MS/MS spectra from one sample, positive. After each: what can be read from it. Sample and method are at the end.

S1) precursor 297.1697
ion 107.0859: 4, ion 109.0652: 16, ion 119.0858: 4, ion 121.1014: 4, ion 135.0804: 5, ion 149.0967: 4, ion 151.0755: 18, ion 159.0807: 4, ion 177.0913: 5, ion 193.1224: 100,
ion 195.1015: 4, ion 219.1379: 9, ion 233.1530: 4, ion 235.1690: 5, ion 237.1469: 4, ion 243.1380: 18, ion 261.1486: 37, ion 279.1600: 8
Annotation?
Likely formula C16H24O5 ([M+H]+, ion C16H25O5+). (p = 0.71). RT 491 s.
Fragment ions: m/z 279.1600 C16H23O4+ (loss of H2O); m/z 261.1486 C16H21O3+ (loss of 2 H2O); m/z 243.1380 C16H19O2+ (loss of 3 H2O); m/z 235.1690 C15H23O2+ (loss of CH2O3); m/z 219.1379 C14H19O2+ (loss of C2H6O3); m/z 193.1224 C12H17O2+; m/z 177.0913 C11H13O2+; m/z 159.0807 C11H11O+; m/z 151.0755 C9H11O2+; m/z 135.0804 C9H11O+; m/z 109.0652 C7H9O+

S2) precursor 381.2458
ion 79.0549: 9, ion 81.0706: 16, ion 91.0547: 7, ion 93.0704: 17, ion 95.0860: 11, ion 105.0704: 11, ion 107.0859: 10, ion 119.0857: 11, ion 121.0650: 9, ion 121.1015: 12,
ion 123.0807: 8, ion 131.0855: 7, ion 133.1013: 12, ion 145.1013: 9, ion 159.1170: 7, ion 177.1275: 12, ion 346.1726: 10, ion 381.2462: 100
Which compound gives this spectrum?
The ion is best explained as C22H37O3S+. RT 494 s.
Fragment ions: m/z 381.2462 C22H37O3S+ (precursor); m/z 177.1275 C12H17O+; m/z 131.0855 C10H11+; m/z 123.0807 C8H11O+; m/z 121.0650 C8H9O+; m/z 119.0857 C9H11+; m/z 107.0859 C8H11+; m/z 105.0704 C8H9+; m/z 95.0860 C7H11+; m/z 93.0704 C7H9+; m/z 91.0547 C7H7+; m/z 81.0706 C6H9+; m/z 79.0549 C6H7+

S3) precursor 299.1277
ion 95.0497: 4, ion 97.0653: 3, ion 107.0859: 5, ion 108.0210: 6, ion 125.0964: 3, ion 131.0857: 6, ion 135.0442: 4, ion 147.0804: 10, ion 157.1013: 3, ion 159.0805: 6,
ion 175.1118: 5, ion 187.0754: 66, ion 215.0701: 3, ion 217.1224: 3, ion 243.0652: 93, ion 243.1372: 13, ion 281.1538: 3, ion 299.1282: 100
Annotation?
Composition C18H19O4+; not identified further. (p = 1.00). RT 501 s.
Fragment ions: m/z 299.1282 C18H19O4+ (precursor); m/z 243.0652 C14H11O4+ (loss of C4H8); m/z 187.0754 C12H11O2+; m/z 175.1118 C12H15O+; m/z 159.0805 C11H11O+; m/z 147.0804 C10H11O+; m/z 135.0442 C8H7O2+; m/z 131.0857 C10H11+; m/z 107.0859 C8H11+

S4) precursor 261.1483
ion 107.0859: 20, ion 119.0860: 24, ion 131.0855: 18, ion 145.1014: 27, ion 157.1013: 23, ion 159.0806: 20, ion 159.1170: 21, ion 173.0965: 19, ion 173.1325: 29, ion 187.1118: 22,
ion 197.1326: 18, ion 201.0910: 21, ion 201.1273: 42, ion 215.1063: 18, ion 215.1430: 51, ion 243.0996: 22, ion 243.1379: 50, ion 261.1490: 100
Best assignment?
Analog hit: Terrecyclic Acid | C=C1C(=O)CC2C3CCC(C(=O)O)C12CC3(C)C | [M+H]+ | delta +12.0000 | +C. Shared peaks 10, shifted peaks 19. So [M+H]+ of C16H20O3. The scaffold is a hypothesis. RT 505 s.
Fragment ions: m/z 261.1490 C16H21O3+ (precursor); m/z 243.1379 C16H19O2+ (loss of H2O); m/z 215.1430 C15H19O+ (loss of CH2O2); m/z 201.1273 C14H17O+ (loss of C2H4O2); m/z 197.1326 C15H17+ (loss of CH2O2 + H2O); m/z 187.1118 C13H15O+ (loss of C3H6O2); m/z 173.1325 C13H17+ (loss of C3H4O3); m/z 173.0965 C12H13O+ (loss of C4H8O2); m/z 159.0806 C11H11O+; m/z 131.0855 C10H11+; m/z 119.0860 C9H11+; m/z 107.0859 C8H11+

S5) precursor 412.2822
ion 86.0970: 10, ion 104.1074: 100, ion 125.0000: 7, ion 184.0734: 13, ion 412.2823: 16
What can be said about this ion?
Likely formula C19H42NO6P ([M+H]+, ion C19H43NO6P+). Class: Glycerophospholipids. (p = 0.97). RT 506 s.
Fragment ions: m/z 412.2823 C19H43NO6P+ (precursor); m/z 184.0734 C5H15NO4P+; m/z 125.0000 C2H6O4P+; m/z 104.1074 C5H14NO+; m/z 86.0970 C5H12N+

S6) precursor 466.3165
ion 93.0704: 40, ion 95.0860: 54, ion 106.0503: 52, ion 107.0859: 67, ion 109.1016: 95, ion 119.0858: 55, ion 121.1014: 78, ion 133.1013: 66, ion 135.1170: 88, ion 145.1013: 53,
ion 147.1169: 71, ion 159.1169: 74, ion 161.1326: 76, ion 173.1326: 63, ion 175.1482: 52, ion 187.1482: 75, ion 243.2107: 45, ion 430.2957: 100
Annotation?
Composition C26H44NO6+; not identified further. (p = 1.00). RT 523 s.
Fragment ions: m/z 430.2957 C26H40NO4+ (loss of 2 H2O); m/z 243.2107 C18H27+; m/z 187.1482 C14H19+; m/z 175.1482 C13H19+; m/z 173.1326 C13H17+; m/z 161.1326 C12H17+; m/z 147.1169 C11H15+; m/z 135.1170 C10H15+; m/z 119.0858 C9H11+; m/z 109.1016 C8H13+; m/z 107.0859 C8H11+; m/z 106.0503 C3H8NO3+; m/z 95.0860 C7H11+; m/z 93.0704 C7H9+

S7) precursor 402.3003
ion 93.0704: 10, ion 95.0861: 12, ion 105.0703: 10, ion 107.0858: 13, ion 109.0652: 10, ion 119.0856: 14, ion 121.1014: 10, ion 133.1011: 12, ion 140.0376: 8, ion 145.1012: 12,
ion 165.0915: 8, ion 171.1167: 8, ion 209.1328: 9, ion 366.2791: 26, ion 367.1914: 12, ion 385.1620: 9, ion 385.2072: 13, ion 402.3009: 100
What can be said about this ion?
Composition C25H40NO3+; not identified further. (p = 0.99). RT 538 s.
Fragment ions: m/z 402.3009 C25H40NO3+ (precursor); m/z 366.2791 C25H36NO+ (loss of 2 H2O); m/z 209.1328 C16H17+; m/z 171.1167 C13H15+; m/z 165.0915 C10H13O2+; m/z 119.0856 C9H11+; m/z 109.0652 C7H9O+; m/z 107.0858 C8H11+; m/z 105.0703 C8H9+; m/z 95.0861 C7H11+; m/z 93.0704 C7H9+

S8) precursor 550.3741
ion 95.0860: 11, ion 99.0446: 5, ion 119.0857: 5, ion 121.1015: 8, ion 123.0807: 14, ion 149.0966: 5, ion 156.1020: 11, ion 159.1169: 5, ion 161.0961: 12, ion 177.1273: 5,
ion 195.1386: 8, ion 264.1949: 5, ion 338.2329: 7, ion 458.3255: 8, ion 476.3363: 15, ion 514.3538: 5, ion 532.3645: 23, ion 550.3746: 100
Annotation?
Composition C31H52NO7+; not identified further. (p = 0.95). RT 541 s.
Fragment ions: m/z 550.3746 C31H52NO7+ (precursor); m/z 532.3645 C31H50NO6+ (loss of H2O); m/z 514.3538 C31H48NO5+ (loss of 2 H2O); m/z 338.2329 C19H32NO4+; m/z 195.1386 C12H19O2+; m/z 177.1273 C12H17O+; m/z 156.1020 C8H14NO2+; m/z 149.0966 C10H13O+; m/z 123.0807 C8H11O+; m/z 119.0857 C9H11+; m/z 99.0446 C5H7O2+; m/z 95.0860 C7H11+

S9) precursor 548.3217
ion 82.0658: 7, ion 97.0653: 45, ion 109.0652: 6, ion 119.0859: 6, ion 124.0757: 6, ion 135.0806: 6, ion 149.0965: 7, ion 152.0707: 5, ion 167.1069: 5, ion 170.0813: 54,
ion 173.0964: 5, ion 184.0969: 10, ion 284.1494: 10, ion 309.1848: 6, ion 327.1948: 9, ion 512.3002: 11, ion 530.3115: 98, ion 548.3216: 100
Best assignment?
Composition C30H46NO8+; not identified further. (p = 0.98). RT 544 s.
Fragment ions: m/z 548.3216 C30H46NO8+ (precursor); m/z 530.3115 C30H44NO7+ (loss of H2O); m/z 512.3002 C30H42NO6+ (loss of 2 H2O); m/z 309.1848 C21H25O2+; m/z 284.1494 C14H22NO5+; m/z 184.0969 C9H14NO3+; m/z 173.0964 C12H13O+; m/z 170.0813 C8H12NO3+; m/z 167.1069 C10H15O2+; m/z 152.0707 C8H10NO2+; m/z 149.0965 C10H13O+; m/z 135.0806 C9H11O+; m/z 124.0757 C7H10NO+; m/z 119.0859 C9H11+; m/z 109.0652 C7H9O+; m/z 97.0653 C6H9O+; m/z 82.0658 C5H8N+

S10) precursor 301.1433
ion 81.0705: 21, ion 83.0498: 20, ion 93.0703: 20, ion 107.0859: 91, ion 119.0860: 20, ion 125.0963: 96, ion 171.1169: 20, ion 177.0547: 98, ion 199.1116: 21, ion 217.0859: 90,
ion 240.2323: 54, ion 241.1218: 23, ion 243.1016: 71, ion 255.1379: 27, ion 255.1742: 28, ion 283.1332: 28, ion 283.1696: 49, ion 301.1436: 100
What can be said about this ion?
Composition C18H21O4+; not identified further. (p = 0.99). RT 549 s.
Fragment ions: m/z 301.1436 C18H21O4+ (precursor); m/z 283.1332 C18H19O3+ (loss of H2O); m/z 255.1379 C17H19O2+ (loss of CH2O2); m/z 243.1016 C15H15O3+ (loss of C3H6O); m/z 217.0859 C13H13O3+ (loss of C5H8O); m/z 199.1116 C14H15O+; m/z 177.0547 C10H9O3+; m/z 171.1169 C13H15+; m/z 125.0963 C8H13O+; m/z 119.0860 C9H11+; m/z 107.0859 C8H11+; m/z 93.0703 C7H9+; m/z 83.0498 C5H7O+; m/z 81.0705 C6H9+

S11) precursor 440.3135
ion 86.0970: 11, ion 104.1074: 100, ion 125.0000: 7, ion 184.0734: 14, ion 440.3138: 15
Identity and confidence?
Likely formula C21H46NO6P ([M+H]+, ion C21H47NO6P+). Class: Glycerophospholipids. (p = 0.98). RT 565 s.
Fragment ions: m/z 440.3138 C21H47NO6P+ (precursor); m/z 184.0734 C5H15NO4P+; m/z 125.0000 C2H6O4P+; m/z 104.1074 C5H14NO+; m/z 86.0970 C5H12N+

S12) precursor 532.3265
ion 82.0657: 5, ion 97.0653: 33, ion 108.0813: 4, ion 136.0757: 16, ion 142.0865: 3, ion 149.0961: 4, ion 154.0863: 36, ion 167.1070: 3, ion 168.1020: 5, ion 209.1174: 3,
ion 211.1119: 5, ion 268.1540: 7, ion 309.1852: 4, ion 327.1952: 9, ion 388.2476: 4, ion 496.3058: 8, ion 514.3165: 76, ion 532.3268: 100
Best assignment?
Likely formula C30H45NO7 ([M+H]+, ion C30H46NO7+). (p = 0.85). RT 566 s.
Fragment ions: m/z 532.3268 C30H46NO7+ (precursor); m/z 514.3165 C30H44NO6+ (loss of H2O); m/z 496.3058 C30H42NO5+ (loss of 2 H2O); m/z 327.1952 C21H27O3+; m/z 309.1852 C21H25O2+; m/z 268.1540 C14H22NO4+; m/z 211.1119 C15H15O+; m/z 168.1020 C9H14NO2+; m/z 167.1070 C10H15O2+; m/z 154.0863 C8H12NO2+; m/z 149.0961 C10H13O+; m/z 142.0865 C7H12NO2+; m/z 136.0757 C8H10NO+; m/z 108.0813 C7H10N+; m/z 97.0653 C6H9O+; m/z 82.0657 C5H8N+

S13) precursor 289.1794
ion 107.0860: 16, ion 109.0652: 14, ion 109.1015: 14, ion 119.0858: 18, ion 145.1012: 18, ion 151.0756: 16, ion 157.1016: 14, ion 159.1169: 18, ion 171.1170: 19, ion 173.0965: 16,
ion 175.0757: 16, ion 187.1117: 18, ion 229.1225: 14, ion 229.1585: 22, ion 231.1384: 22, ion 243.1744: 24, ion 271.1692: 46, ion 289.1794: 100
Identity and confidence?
Level 3: related to the [M+H]+ ion of 3,8,12,16-tetramethyl-7,18-dioxatricyclo[13.3.0.06,8]octadeca-2,11,15-trien-17-one, CC1=CCCC2(C)OC2CCC(C)=CC2OC(=O)C(C)=C2CC1, with -C2H4 (-28.0313 Da). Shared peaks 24, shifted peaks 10. So [M+H]+ of C18H24O3. The scaffold is a hypothesis. RT 567 s.
Fragment ions: m/z 289.1794 C18H25O3+ (precursor); m/z 271.1692 C18H23O2+ (loss of H2O); m/z 243.1744 C17H23O+ (loss of CH2O2); m/z 229.1585 C16H21O+ (loss of C2H4O2); m/z 173.0965 C12H13O+; m/z 171.1170 C13H15+; m/z 119.0858 C9H11+; m/z 109.1015 C8H13+; m/z 107.0860 C8H11+

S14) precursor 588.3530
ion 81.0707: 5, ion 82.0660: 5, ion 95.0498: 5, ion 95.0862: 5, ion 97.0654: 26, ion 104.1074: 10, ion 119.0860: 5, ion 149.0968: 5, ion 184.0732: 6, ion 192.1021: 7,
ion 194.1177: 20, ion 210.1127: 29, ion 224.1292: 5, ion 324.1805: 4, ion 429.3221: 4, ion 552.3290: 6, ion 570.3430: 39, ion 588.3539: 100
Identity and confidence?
Ion formula probably C33H50NO8+. (p = 0.51). RT 570 s.
Fragment ions: m/z 588.3539 C33H50NO8+ (precursor); m/z 570.3430 C33H48NO7+ (loss of H2O); m/z 429.3221 C24H45O6+; m/z 324.1805 C17H26NO5+; m/z 224.1292 C12H18NO3+; m/z 210.1127 C11H16NO3+; m/z 194.1177 C11H16NO2+; m/z 192.1021 C11H14NO2+; m/z 184.0732 C9H12O4+•; m/z 149.0968 C10H13O+; m/z 119.0860 C9H11+; m/z 104.1074 C5H14NO+; m/z 97.0654 C6H9O+; m/z 95.0862 C7H11+; m/z 95.0498 C6H7O+; m/z 82.0660 C5H8N+; m/z 81.0707 C6H9+

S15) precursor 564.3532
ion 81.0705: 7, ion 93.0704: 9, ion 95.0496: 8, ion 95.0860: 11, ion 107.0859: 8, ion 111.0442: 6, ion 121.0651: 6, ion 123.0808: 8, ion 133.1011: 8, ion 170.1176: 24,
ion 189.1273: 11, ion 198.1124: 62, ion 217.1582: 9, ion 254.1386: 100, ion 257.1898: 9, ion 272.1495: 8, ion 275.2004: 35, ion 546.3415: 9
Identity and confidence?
Ion formula probably C31H50NO8+. (p = 0.84). RT 576 s.
Fragment ions: m/z 275.2004 C18H27O2+; m/z 272.1495 C13H22NO5+; m/z 257.1898 C18H25O+; m/z 254.1386 C13H20NO4+; m/z 198.1124 C10H16NO3+; m/z 189.1273 C13H17O+; m/z 170.1176 C9H16NO2+; m/z 123.0808 C8H11O+; m/z 121.0651 C8H9O+; m/z 111.0442 C6H7O2+; m/z 107.0859 C8H11+; m/z 95.0860 C7H11+; m/z 95.0496 C6H7O+; m/z 93.0704 C7H9+; m/z 81.0705 C6H9+

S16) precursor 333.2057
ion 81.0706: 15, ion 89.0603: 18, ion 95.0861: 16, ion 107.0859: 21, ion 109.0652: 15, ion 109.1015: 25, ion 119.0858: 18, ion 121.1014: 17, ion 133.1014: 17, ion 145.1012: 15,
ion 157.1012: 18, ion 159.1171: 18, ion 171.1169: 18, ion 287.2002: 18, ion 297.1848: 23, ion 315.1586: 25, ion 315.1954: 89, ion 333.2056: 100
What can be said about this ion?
Level 3: related to the [M+H]+ ion of 3,8,12,16-tetramethyl-7,18-dioxatricyclo[13.3.0.06,8]octadeca-2,11,15-trien-17-one, CC1=CCCC2(C)OC2CCC(C)=CC2OC(=O)C(C)=C2CC1, with +O (+15.9949 Da). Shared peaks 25, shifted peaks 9. So [M+H]+ of C20H28O4. The formula is firmer than the structure. RT 578 s.
Fragment ions: m/z 333.2056 C20H29O4+ (precursor); m/z 315.1954 C20H27O3+ (loss of H2O); m/z 297.1848 C20H25O2+ (loss of 2 H2O); m/z 287.2002 C19H27O2+ (loss of CH2O2); m/z 171.1169 C13H15+; m/z 119.0858 C9H11+; m/z 109.1015 C8H13+; m/z 109.0652 C7H9O+; m/z 107.0859 C8H11+; m/z 95.0861 C7H11+; m/z 81.0706 C6H9+

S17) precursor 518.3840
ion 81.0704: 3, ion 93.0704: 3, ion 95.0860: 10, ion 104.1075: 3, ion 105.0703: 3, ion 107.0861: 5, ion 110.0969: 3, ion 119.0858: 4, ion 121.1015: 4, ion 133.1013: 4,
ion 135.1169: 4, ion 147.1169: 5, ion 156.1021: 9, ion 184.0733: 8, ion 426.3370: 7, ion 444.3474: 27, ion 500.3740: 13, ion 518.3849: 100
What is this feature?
Composition C31H52NO5+; not identified further. (p = 1.00). RT 591 s.
Fragment ions: m/z 518.3849 C31H52NO5+ (precursor); m/z 500.3740 C31H50NO4+ (loss of H2O); m/z 444.3474 C28H46NO3+ (loss of C3H6O2); m/z 426.3370 C28H44NO2+ (loss of C3H8O3); m/z 184.0733 C9H12O4+•; m/z 156.1021 C8H14NO2+; m/z 147.1169 C11H15+; m/z 135.1169 C10H15+; m/z 119.0858 C9H11+; m/z 110.0969 C7H12N+; m/z 107.0861 C8H11+; m/z 105.0703 C8H9+; m/z 104.1075 C5H14NO+; m/z 95.0860 C7H11+; m/z 93.0704 C7H9+; m/z 81.0704 C6H9+

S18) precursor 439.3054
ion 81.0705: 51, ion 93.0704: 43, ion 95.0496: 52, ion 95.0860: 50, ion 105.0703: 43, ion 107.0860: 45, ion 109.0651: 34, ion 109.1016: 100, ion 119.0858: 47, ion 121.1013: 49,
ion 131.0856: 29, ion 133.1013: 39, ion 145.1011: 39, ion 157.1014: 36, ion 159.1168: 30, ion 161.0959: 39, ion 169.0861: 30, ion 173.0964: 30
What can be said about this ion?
Likely formula C25H42O6 ([M+H]+, ion C25H43O6+). (p = 0.88). RT 615 s.
Fragment ions: m/z 173.0964 C12H13O+; m/z 169.0861 C9H13O3+; m/z 131.0856 C10H11+; m/z 119.0858 C9H11+; m/z 109.1016 C8H13+; m/z 109.0651 C7H9O+; m/z 107.0860 C8H11+; m/z 105.0703 C8H9+; m/z 95.0860 C7H11+; m/z 95.0496 C6H7O+; m/z 93.0704 C7H9+; m/z 81.0705 C6H9+

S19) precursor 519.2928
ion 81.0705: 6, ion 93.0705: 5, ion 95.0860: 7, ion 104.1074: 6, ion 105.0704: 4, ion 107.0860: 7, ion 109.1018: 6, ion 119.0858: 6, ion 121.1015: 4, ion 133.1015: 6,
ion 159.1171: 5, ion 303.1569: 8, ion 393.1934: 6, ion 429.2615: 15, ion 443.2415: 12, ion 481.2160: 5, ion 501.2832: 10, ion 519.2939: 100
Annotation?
Likely formula C27H44O8 ([M+Na]+, ion C27H44NaO8+). (p = 0.92). RT 617 s.
Fragment ions: m/z 519.2939 C27H44NaO8+ (precursor); m/z 501.2832 C27H42NaO7+ (loss of H2O); m/z 443.2415 C24H36NaO6+ (loss of C3H8O2); m/z 429.2615 C24H38NaO5+ (loss of C3H6O3); m/z 303.1569 C16H24NaO4+; m/z 119.0858 C9H11+; m/z 109.1018 C8H13+; m/z 107.0860 C8H11+; m/z 105.0704 C8H9+; m/z 95.0860 C7H11+; m/z 93.0705 C7H9+; m/z 81.0705 C6H9+

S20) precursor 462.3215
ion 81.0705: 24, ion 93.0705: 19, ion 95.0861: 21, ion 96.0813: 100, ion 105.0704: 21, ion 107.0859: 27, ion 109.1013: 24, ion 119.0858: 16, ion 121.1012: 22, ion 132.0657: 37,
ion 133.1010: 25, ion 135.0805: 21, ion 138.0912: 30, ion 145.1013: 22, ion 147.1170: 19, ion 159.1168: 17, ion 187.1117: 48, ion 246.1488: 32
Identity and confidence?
Composition C27H44NO5+; not identified further. (p = 0.95). RT 623 s.
Fragment ions: m/z 246.1488 C15H20NO2+; m/z 187.1117 C13H15O+; m/z 147.1170 C11H15+; m/z 138.0912 C8H12NO+; m/z 135.0805 C9H11O+; m/z 132.0657 C5H10NO3+; m/z 119.0858 C9H11+; m/z 109.1013 C8H13+; m/z 107.0859 C8H11+; m/z 105.0704 C8H9+; m/z 96.0813 C6H10N+; m/z 95.0861 C7H11+; m/z 93.0705 C7H9+; m/z 81.0705 C6H9+

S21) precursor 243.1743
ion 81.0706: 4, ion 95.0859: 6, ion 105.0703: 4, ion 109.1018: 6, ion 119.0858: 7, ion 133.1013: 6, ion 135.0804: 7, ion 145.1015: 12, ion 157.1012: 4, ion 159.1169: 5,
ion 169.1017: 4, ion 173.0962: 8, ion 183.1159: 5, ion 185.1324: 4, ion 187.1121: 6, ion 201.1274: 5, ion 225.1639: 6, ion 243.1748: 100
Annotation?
Composition C17H23O+; not identified further. (p = 1.00). RT 627 s.
Fragment ions: m/z 243.1748 C17H23O+ (precursor); m/z 225.1639 C17H21+ (loss of H2O); m/z 201.1274 C14H17O+ (loss of C3H6); m/z 187.1121 C13H15O+ (loss of C4H8); m/z 185.1324 C14H17+ (loss of C3H6O); m/z 173.0962 C12H13O+ (loss of C5H10); m/z 169.1017 C13H13+ (loss of C4H10O); m/z 135.0804 C9H11O+; m/z 119.0858 C9H11+; m/z 109.1018 C8H13+; m/z 105.0703 C8H9+; m/z 95.0859 C7H11+; m/z 81.0706 C6H9+

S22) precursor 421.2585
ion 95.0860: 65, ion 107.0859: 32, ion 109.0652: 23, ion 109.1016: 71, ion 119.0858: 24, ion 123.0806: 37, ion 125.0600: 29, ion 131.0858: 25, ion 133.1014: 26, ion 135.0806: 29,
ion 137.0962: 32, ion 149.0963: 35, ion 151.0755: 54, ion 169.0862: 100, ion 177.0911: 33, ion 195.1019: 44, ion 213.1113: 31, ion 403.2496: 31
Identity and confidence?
Composition C24H37O6+; not identified further. (p = 1.00). RT 629 s.
Fragment ions: m/z 403.2496 C24H35O5+ (loss of H2O); m/z 195.1019 C11H15O3+; m/z 177.0911 C11H13O2+; m/z 169.0862 C9H13O3+; m/z 151.0755 C9H11O2+; m/z 149.0963 C10H13O+; m/z 137.0962 C9H13O+; m/z 135.0806 C9H11O+; m/z 131.0858 C10H11+; m/z 125.0600 C7H9O2+; m/z 123.0806 C8H11O+; m/z 119.0858 C9H11+; m/z 109.1016 C8H13+; m/z 109.0652 C7H9O+; m/z 107.0859 C8H11+; m/z 95.0860 C7H11+

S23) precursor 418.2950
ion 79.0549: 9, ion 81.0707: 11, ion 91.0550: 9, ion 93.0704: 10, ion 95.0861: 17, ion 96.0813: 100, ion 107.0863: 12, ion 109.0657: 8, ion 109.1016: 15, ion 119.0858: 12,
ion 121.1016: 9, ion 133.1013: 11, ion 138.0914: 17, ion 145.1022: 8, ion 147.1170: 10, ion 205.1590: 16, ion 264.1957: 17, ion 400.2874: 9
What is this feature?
Composition C25H40NO4+; not identified further. (p = 0.98). RT 634 s.
Fragment ions: m/z 264.1957 C16H26NO2+; m/z 205.1590 C14H21O+; m/z 147.1170 C11H15+; m/z 138.0914 C8H12NO+; m/z 119.0858 C9H11+; m/z 109.1016 C8H13+; m/z 109.0657 C7H9O+; m/z 107.0863 C8H11+; m/z 96.0813 C6H10N+; m/z 95.0861 C7H11+; m/z 93.0704 C7H9+; m/z 91.0550 C7H7+; m/z 81.0707 C6H9+; m/z 79.0549 C6H7+

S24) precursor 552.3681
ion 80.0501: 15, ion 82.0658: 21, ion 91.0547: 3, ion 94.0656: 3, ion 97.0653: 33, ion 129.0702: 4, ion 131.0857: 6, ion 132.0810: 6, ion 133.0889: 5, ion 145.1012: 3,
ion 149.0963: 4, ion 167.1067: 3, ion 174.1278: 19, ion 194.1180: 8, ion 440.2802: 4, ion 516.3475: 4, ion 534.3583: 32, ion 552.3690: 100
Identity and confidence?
Composition C34H50NO5+; not identified further. (p = 0.91). RT 635 s.
Fragment ions: m/z 552.3690 C34H50NO5+ (precursor); m/z 534.3583 C34H48NO4+ (loss of H2O); m/z 516.3475 C34H46NO3+ (loss of 2 H2O); m/z 440.2802 C27H38NO4+; m/z 194.1180 C11H16NO2+; m/z 174.1278 C12H16N+; m/z 167.1067 C10H15O2+; m/z 149.0963 C10H13O+; m/z 132.0810 C9H10N+; m/z 131.0857 C10H11+; m/z 129.0702 C10H9+; m/z 97.0653 C6H9O+; m/z 94.0656 C6H8N+; m/z 91.0547 C7H7+; m/z 82.0658 C5H8N+; m/z 80.0501 C5H6N+

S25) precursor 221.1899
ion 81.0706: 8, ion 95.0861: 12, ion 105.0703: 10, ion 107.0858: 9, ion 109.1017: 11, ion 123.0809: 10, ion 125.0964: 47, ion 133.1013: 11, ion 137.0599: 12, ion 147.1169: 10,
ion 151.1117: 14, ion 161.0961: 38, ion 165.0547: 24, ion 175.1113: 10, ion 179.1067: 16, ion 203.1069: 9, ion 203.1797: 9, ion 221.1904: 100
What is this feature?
Likely formula C15H24O ([M+H]+, ion C15H25O+). (p = 0.98). RT 637 s.
Fragment ions: m/z 221.1904 C15H25O+ (precursor); m/z 203.1797 C15H23+ (loss of H2O); m/z 151.1117 C10H15O+ (loss of C5H10); m/z 147.1169 C11H15+ (loss of C4H10O); m/z 125.0964 C8H13O+ (loss of C7H12); m/z 123.0809 C8H11O+ (loss of C7H14); m/z 109.1017 C8H13+; m/z 107.0858 C8H11+; m/z 105.0703 C8H9+; m/z 95.0861 C7H11+; m/z 81.0706 C6H9+

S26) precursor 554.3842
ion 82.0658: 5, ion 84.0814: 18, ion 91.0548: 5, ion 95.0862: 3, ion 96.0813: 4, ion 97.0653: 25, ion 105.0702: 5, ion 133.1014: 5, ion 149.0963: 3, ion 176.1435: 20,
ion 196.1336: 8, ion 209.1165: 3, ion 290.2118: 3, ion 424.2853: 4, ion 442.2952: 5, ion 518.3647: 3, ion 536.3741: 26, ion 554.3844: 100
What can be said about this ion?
Composition C34H52NO5+; not identified further. (p = 0.98). RT 638 s.
Fragment ions: m/z 554.3844 C34H52NO5+ (precursor); m/z 536.3741 C34H50NO4+ (loss of H2O); m/z 518.3647 C34H48NO3+ (loss of 2 H2O); m/z 442.2952 C27H40NO4+; m/z 424.2853 C27H38NO3+; m/z 290.2118 C18H28NO2+; m/z 196.1336 C11H18NO2+; m/z 176.1435 C12H18N+; m/z 149.0963 C10H13O+; m/z 105.0702 C8H9+; m/z 97.0653 C6H9O+; m/z 96.0813 C6H10N+; m/z 95.0862 C7H11+; m/z 91.0548 C7H7+; m/z 84.0814 C5H10N+; m/z 82.0658 C5H8N+

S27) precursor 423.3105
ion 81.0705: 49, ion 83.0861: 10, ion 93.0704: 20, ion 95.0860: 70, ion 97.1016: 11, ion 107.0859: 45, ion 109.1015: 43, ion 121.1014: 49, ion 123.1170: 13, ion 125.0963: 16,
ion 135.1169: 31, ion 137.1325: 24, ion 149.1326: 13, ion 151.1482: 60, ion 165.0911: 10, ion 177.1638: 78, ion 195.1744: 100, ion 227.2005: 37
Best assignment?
Likely formula C25H42O5 ([M+H]+, ion C25H43O5+). (p = 0.88). RT 641 s.
Fragment ions: m/z 227.2005 C14H27O2+; m/z 195.1744 C13H23O+; m/z 177.1638 C13H21+; m/z 165.0911 C10H13O2+; m/z 151.1482 C11H19+; m/z 149.1326 C11H17+; m/z 137.1325 C10H17+; m/z 135.1169 C10H15+; m/z 125.0963 C8H13O+; m/z 123.1170 C9H15+; m/z 109.1015 C8H13+; m/z 107.0859 C8H11+; m/z 97.1016 C7H13+; m/z 95.0860 C7H11+; m/z 93.0704 C7H9+; m/z 83.0861 C6H11+; m/z 81.0705 C6H9+

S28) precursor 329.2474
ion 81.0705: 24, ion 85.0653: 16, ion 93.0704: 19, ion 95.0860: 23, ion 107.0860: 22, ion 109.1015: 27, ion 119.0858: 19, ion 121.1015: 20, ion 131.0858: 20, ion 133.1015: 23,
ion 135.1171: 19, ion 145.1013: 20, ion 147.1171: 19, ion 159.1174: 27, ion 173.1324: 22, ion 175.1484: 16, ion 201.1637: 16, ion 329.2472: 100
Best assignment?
Composition C22H33O2+; not identified further. (p = 1.00). RT 659 s.
Fragment ions: m/z 329.2472 C22H33O2+ (precursor); m/z 201.1637 C15H21+; m/z 175.1484 C13H19+; m/z 173.1324 C13H17+; m/z 147.1171 C11H15+; m/z 135.1171 C10H15+; m/z 131.0858 C10H11+; m/z 119.0858 C9H11+; m/z 109.1015 C8H13+; m/z 107.0860 C8H11+; m/z 95.0860 C7H11+; m/z 93.0704 C7H9+; m/z 85.0653 C5H9O+; m/z 81.0705 C6H9+

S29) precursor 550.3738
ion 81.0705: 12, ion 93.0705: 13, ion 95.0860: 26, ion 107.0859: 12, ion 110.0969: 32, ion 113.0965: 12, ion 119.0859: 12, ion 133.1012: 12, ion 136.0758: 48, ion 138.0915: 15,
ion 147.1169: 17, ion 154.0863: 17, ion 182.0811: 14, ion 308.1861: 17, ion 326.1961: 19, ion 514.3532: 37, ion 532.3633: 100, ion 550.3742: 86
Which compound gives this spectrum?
Ion formula probably C31H52NO7+. (p = 0.88). RT 659 s.
Fragment ions: m/z 550.3742 C31H52NO7+ (precursor); m/z 532.3633 C31H50NO6+ (loss of H2O); m/z 514.3532 C31H48NO5+ (loss of 2 H2O); m/z 326.1961 C17H28NO5+; m/z 308.1861 C17H26NO4+; m/z 182.0811 C9H12NO3+; m/z 154.0863 C8H12NO2+; m/z 147.1169 C11H15+; m/z 138.0915 C8H12NO+; m/z 136.0758 C8H10NO+; m/z 119.0859 C9H11+; m/z 113.0965 C7H13O+; m/z 110.0969 C7H12N+; m/z 107.0859 C8H11+; m/z 95.0860 C7H11+; m/z 93.0705 C7H9+; m/z 81.0705 C6H9+

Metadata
Source given for the study: environmental samples
Acquired on: Q Exactive
Preparation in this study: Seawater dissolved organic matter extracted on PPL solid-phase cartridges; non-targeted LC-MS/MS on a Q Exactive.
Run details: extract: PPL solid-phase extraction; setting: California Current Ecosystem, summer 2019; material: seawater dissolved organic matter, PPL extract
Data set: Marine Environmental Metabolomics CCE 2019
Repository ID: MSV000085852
